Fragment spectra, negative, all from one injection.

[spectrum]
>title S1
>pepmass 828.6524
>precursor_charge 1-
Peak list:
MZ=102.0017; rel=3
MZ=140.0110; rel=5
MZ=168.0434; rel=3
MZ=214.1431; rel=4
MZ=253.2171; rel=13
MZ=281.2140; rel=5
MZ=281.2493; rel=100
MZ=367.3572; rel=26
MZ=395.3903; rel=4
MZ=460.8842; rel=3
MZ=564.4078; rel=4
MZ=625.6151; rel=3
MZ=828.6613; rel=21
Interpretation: Assigned ions: 281.2493 C18H33O2-, 253.2171 C16H29O2-. phosphatidylethanolamine; PE 18:1_24:0; C47H92NO8P; [M-H]-. Double-bond positions are not determined. Retention 15.2 min. Collision energy 25.

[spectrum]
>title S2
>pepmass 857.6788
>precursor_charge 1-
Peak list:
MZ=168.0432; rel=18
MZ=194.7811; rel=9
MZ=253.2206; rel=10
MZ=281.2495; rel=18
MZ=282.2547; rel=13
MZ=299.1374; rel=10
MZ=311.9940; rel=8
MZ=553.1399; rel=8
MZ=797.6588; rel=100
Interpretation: Peaks explained: 797.6588 C46H90N2O6P-, 281.2495 C18H33O2-, 168.0432 C4H11NO4P-. [M+HCOO]- of SM 42:2;O2, C47H93N2O6P (rule-based lipid annotation). Sum composition; the individual chains are not resolved. Retention 15.2 min. Collision energy 25.

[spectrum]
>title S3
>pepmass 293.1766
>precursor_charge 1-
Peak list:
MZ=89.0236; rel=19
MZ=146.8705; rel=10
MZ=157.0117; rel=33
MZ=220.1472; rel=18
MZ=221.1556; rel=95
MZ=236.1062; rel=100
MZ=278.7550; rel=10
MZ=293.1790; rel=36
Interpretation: C17H25O4-; most likely C17H26O4 as [M-H]-. No structure assigned. Retention 15.1 min. Collision energy 25.

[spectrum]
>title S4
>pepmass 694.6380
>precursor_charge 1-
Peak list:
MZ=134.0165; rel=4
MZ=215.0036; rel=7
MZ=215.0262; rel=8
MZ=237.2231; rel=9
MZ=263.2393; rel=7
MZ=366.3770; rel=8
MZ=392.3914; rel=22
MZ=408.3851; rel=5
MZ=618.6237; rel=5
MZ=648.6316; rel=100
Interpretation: Assigned ions: 648.6316 C42H82NO3-, 392.3914 C26H50NO-, 237.2231 C16H29O-. The ion is C43H84NO5-. Class: Sphingolipids. Retention 15.2 min. Collision energy 25.

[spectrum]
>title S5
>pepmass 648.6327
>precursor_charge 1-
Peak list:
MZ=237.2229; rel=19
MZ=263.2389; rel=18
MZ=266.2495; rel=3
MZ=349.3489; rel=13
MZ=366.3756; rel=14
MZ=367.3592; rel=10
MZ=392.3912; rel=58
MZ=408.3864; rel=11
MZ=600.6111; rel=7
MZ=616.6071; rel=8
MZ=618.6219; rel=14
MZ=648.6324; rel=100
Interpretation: Peaks explained: 392.3912 C26H50NO-, 366.3756 C24H48NO-, 263.2389 C18H31O-, 237.2229 C16H29O-. [M-H]- of Cer 42:1;O2, C42H83NO3; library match, given at the level the spectrum supports. Only the total of carbons and double bonds is known. Retention 15.0 min. Collision energy 25.

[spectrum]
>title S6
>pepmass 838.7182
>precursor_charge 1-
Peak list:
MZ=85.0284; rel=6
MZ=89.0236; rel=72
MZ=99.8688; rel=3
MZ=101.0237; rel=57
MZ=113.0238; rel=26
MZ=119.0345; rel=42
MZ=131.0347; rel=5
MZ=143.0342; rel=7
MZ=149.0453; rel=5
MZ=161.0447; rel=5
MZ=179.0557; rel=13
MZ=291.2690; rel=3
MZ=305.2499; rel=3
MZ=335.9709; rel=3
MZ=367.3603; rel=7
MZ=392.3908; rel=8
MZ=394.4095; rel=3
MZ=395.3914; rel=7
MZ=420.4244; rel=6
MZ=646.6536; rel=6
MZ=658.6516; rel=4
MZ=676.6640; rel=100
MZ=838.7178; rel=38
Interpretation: Fragment formulas: 676.6640 C44H86NO3-, 395.3914 C26H51O2-, 392.3908 C26H50NO-, 179.0557 C6H11O6-, 119.0345 C4H7O4-, 113.0238 C5H5O3-. C50H96NO8-; most likely C50H97NO8 as [M-H]-. No structure assigned. Class: Sphingolipids. Retention 15.2 min. Collision energy 25.

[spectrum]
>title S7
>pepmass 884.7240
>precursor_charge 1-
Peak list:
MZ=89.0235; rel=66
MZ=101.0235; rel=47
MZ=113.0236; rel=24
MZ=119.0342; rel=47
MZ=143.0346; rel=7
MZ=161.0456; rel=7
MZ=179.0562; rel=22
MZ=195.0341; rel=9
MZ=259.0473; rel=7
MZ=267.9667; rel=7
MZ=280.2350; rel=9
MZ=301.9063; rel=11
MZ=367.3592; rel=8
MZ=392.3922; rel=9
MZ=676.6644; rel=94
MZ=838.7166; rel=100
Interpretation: Assigned ions: 838.7166 C50H96NO8-, 676.6644 C44H86NO3-. The ion is C51H98NO10-. Class: Sphingolipids. Retention 15.0 min. Collision energy 25.

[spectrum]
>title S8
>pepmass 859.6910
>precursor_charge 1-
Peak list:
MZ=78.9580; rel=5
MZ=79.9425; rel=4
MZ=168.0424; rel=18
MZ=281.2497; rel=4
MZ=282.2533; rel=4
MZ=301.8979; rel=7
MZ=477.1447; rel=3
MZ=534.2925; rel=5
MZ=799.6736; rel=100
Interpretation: Fragments: 799.6736 C46H92N2O6P-, 281.2497 C18H33O2-. Fragments are those of a sphingomyelin. Mass fits SM 42:1;O2, C47H95N2O6P, as [M+HCOO]-. Retention 15.1 min. Collision energy 25.

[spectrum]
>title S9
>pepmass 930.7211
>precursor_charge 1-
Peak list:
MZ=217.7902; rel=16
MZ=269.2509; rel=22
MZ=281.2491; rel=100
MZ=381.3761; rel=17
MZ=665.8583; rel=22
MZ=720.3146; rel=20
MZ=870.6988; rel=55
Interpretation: Peaks explained: 870.6988 C50H97NO8P-, 281.2491 C18H33O2-. PC 18:1_25:0, C51H100NO8P, [M+HCOO]-; phosphatidylcholine by its class-specific fragments. Chain lengths come from the fragments; sn-positions and double-bond positions are open. Retention 15.1 min. Collision energy 25.

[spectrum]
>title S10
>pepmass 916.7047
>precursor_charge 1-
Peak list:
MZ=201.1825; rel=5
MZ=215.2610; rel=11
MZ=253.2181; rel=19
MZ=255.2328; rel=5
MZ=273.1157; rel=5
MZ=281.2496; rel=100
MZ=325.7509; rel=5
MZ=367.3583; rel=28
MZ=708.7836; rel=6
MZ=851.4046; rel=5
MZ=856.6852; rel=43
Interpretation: Fragment formulas: 367.3583 C24H47O2-, 281.2496 C18H33O2-, 253.2181 C16H29O2-. PC 18:1_24:0, C50H98NO8P, [M+HCOO]-; phosphatidylcholine by its class-specific fragments. Retention 15.2 min. Collision energy 25.

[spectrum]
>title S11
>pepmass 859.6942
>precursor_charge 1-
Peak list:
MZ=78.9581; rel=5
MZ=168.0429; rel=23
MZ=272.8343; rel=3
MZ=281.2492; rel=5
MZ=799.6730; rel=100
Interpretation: Fragment formulas: 799.6730 C46H92N2O6P-, 168.0429 C4H11NO4P-. SM 42:1;O2, C47H95N2O6P, [M+HCOO]-; sphingomyelin by its class-specific fragments. Retention 15.2 min. Collision energy 25.

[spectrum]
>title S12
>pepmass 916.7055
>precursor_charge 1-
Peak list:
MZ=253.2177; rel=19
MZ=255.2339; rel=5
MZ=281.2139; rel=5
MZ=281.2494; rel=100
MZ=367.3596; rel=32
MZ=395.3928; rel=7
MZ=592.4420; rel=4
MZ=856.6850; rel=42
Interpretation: Assigned ions: 856.6850 C49H95NO8P-, 367.3596 C24H47O2-, 281.2494 C18H33O2-, 253.2177 C16H29O2-. Lipid: PC 18:1_24:0 (C50H98NO8P, [M+HCOO]-). Double-bond positions are not determined. Retention 15.0 min. Collision energy 25.

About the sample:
Species: Homo sapiens
Mass spectrometer: ABI Sciex 6600 TripleTOF
Study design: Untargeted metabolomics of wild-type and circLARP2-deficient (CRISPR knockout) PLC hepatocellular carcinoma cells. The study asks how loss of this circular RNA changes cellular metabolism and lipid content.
Run details: material: Cultured cells; genotype: circLARP2 knockout; strain: PLC/PRF/5 (PLC) hepatocellular carcinoma cell line; chromatography: HILIC; ACQUITY UPLC BEH Amide (100 x 2.1mm,1.7um)
Title: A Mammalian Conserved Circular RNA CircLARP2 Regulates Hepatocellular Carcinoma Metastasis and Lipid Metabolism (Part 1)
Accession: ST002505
